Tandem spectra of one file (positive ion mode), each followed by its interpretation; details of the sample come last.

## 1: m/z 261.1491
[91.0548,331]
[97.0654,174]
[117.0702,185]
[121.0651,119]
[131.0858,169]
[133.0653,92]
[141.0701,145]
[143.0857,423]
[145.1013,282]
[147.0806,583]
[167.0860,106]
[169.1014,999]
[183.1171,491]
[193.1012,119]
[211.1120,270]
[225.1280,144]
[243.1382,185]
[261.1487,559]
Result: The ion is C16H21O3+. (p = 1.00). Observed at 24.7 min.
Assigned peaks: 91.0548: C7H7+ (C9H14O3 lost) | 97.0654: C6H9O+ (C10H12O2 lost) | 117.0702: C9H9+ (C7H12O3 lost) | 121.0651: C8H9O+ (C8H12O2 lost) | 131.0858: C10H11+ (C6H10O3 lost) | 133.0653: C9H9O+ (C7H12O2 lost) | 141.0701: C11H9+ (C5H12O3 lost) | 143.0857: C11H11+ (C5H10O3 lost) | 145.1013: C11H13+ (C5H8O3 lost) | 147.0806: C10H11O+ (C6H10O2 lost) | 167.0860: C13H11+ (C3H10O3 lost) | 169.1014: C13H13+ (C3H8O3 lost) | 183.1171: C14H15+ (C2H6O3 lost) | 193.1012: C15H13+ (CH8O3 lost) | 211.1120: C15H15O+ (CH6O2 lost) | 225.1280: C16H17O+ (2 H2O lost) | 243.1382: C16H19O2+ (H2O lost) | 261.1487: C16H21O3+ (precursor)

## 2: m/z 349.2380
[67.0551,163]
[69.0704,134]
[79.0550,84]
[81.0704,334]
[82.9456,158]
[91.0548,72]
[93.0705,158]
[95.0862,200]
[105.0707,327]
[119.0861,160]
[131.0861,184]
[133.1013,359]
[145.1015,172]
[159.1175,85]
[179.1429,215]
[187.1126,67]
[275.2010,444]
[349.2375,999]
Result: The ion is C21H33O4+. (p = 0.99). Observed at 25.4 min.
Assigned peaks: 67.0551: C5H7+ | 69.0704: C5H9+ | 79.0550: C6H7+ | 81.0704: C6H9+ | 91.0548: C7H7+ | 93.0705: C7H9+ | 95.0862: C7H11+ | 105.0707: C8H9+ | 119.0861: C9H11+ | 131.0861: C10H11+ | 133.1013: C10H13+ | 145.1015: C11H13+ | 159.1175: C12H15+ (C9H18O4 lost) | 179.1429: C12H19O+ (C9H14O3 lost) | 187.1126: C13H15O+ (C8H18O3 lost) | 275.2010: C18H27O2+ (C3H6O2 lost) | 349.2375: C21H33O4+ (precursor)

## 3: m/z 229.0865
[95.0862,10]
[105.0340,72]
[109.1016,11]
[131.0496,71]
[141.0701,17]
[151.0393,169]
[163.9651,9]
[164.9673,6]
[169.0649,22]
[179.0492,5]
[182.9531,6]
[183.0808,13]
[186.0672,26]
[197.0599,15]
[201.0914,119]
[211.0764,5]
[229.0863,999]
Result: The ion is C14H13O3+. Class: Kavalactones. (p = 1.00). Observed at 25.6 min.
Assigned peaks: 105.0340: C7H5O+ (C7H8O2 lost) | 131.0496: C9H7O+ (C5H6O2 lost) | 141.0701: C11H9+ (C3H4O3 lost) | 151.0393: C8H7O3+ (C6H6 lost) | 169.0649: C12H9O+ (C2H4O2 lost) | 183.0808: C13H11O+ (CH2O2 lost) | 186.0672: C12H10O2+• | 197.0599: C13H9O2+ (CH4O lost) | 201.0914: C13H13O2+ (CO lost) | 229.0863: C14H13O3+ (precursor)

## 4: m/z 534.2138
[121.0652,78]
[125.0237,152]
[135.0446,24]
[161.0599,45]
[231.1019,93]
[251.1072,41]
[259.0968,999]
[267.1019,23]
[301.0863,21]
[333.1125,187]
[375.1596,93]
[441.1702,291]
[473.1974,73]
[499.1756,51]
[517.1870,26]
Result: The ion is C30H32NO8+. (p = 0.99). Observed at 25.7 min.
Assigned peaks: 121.0652: C8H9O+ | 125.0237: C6H5O3+ | 161.0599: C10H9O2+ | 231.1019: C14H15O3+ | 251.1072: C17H15O2+ | 259.0968: C15H15O4+ | 333.1125: C21H17O4+ | 375.1596: C24H23O4+ (C6H9NO4 lost) | 441.1702: C28H25O5+ (C2H7NO3 lost) | 473.1974: C29H29O6+ (CH3NO2 lost) | 499.1756: C30H27O7+ (H2O + NH3 lost)

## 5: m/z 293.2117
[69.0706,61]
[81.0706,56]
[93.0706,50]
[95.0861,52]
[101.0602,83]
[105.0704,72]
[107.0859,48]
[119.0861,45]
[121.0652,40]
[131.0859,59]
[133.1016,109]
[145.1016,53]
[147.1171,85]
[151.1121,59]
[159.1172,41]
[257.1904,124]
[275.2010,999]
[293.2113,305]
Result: The ion is C18H29O3+. (p = 1.00). Observed at 25.9 min.
Assigned peaks: 69.0706: C5H9+ | 81.0706: C6H9+ | 93.0706: C7H9+ | 95.0861: C7H11+ (C11H18O3 lost) | 101.0602: C5H9O2+ (C13H20O lost) | 105.0704: C8H9+ (C10H20O3 lost) | 107.0859: C8H11+ (C10H18O3 lost) | 119.0861: C9H11+ (C9H18O3 lost) | 121.0652: C8H9O+ (C10H20O2 lost) | 131.0859: C10H11+ (C8H18O3 lost) | 133.1016: C10H13+ (C8H16O3 lost) | 145.1016: C11H13+ (C7H16O3 lost) | 147.1171: C11H15+ (C7H14O3 lost) | 151.1121: C10H15O+ (C8H14O2 lost) | 159.1172: C12H15+ (C6H14O3 lost) | 257.1904: C18H25O+ (2 H2O lost) | 275.2010: C18H27O2+ (H2O lost) | 293.2113: C18H29O3+ (precursor)

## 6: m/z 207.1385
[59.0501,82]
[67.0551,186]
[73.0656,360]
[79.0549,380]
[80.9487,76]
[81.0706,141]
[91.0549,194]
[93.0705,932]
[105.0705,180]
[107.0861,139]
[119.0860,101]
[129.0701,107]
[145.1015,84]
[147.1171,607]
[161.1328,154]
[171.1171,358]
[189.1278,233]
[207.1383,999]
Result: The ion is C13H19O2+. (p = 1.00). Observed at 26.0 min.
Assigned peaks: 59.0501: C3H7O+ (C10H12O lost) | 67.0551: C5H7+ (C8H12O2 lost) | 73.0656: C4H9O+ (C9H10O lost) | 79.0549: C6H7+ (C7H12O2 lost) | 81.0706: C6H9+ (C7H10O2 lost) | 91.0549: C7H7+ (C6H12O2 lost) | 93.0705: C7H9+ (C6H10O2 lost) | 105.0705: C8H9+ (C5H10O2 lost) | 107.0861: C8H11+ (C5H8O2 lost) | 119.0860: C9H11+ (C4H8O2 lost) | 129.0701: C10H9+ (C3H10O2 lost) | 145.1015: C11H13+ (C2H6O2 lost) | 147.1171: C11H15+ (C2H4O2 lost) | 161.1328: C12H17+ (CH2O2 lost) | 171.1171: C13H15+ (2 H2O lost) | 189.1278: C13H17O+ (H2O lost) | 207.1383: C13H19O2+ (precursor)

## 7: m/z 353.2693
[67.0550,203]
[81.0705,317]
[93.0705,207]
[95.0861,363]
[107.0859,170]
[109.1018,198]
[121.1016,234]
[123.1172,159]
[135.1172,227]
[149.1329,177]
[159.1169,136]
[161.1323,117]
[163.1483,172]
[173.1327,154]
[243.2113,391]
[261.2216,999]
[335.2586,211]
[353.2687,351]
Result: [M+H]+ of MG 18:3, C21H36O4. (p = 0.93). Observed at 26.1 min.
Assigned peaks: 67.0550: C5H7+ | 81.0705: C6H9+ | 93.0705: C7H9+ | 95.0861: C7H11+ | 107.0859: C8H11+ | 109.1018: C8H13+ | 121.1016: C9H13+ | 123.1172: C9H15+ | 135.1172: C10H15+ | 149.1329: C11H17+ | 159.1169: C12H15+ (C9H22O4 lost) | 161.1323: C12H17+ (C9H20O4 lost) | 163.1483: C12H19+ (C9H18O4 lost) | 173.1327: C13H17+ (C8H20O4 lost) | 243.2113: C18H27+ (C3H10O4 lost) | 261.2216: C18H29O+ (C3H8O3 lost) | 335.2586: C21H35O3+ (H2O lost) | 353.2687: C21H37O4+ (precursor)

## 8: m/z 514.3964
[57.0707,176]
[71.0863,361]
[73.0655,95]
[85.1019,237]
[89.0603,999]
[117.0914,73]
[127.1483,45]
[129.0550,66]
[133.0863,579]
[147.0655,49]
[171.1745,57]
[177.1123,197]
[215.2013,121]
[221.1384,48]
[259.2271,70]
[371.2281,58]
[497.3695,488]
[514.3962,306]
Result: Ion C25H56NO9+, likely [M+NH4]+ of C25H52O9; structure open. Class: Organooxygen compounds. (p = 0.93). Observed at 26.2 min.
Assigned peaks: 57.0707: C4H9+ | 71.0863: C5H11+ | 73.0655: C4H9O+ | 85.1019: C6H13+ | 89.0603: C4H9O2+ | 117.0914: C6H13O2+ | 127.1483: C9H19+ | 129.0550: C6H9O3+ | 133.0863: C6H13O3+ | 147.0655: C6H11O4+ | 171.1745: C11H23O+ | 177.1123: C8H17O4+ | 215.2013: C13H27O2+ | 221.1384: C10H21O5+ | 259.2271: C15H31O3+ | 371.2281: C16H35O9+ (C9H21N lost) | 497.3695: C25H53O9+ (NH3 lost) | 514.3962: C25H56NO9+ (precursor)
Ranked candidates for C25H52O9 [M+NH4]+: CCCCCCCCCOCCOCCOCCOCCOCCOCCOCCOCCO 46% | CC(C)CCCCCCOCCOCCOCCOCCOCCOCCOCCOCCO (in silico) 3% | none of these 51%

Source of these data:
Species: Piper methysticum
Mass spectrometer: Q Exactive
Material: leaf
Strain: Honokane
Study: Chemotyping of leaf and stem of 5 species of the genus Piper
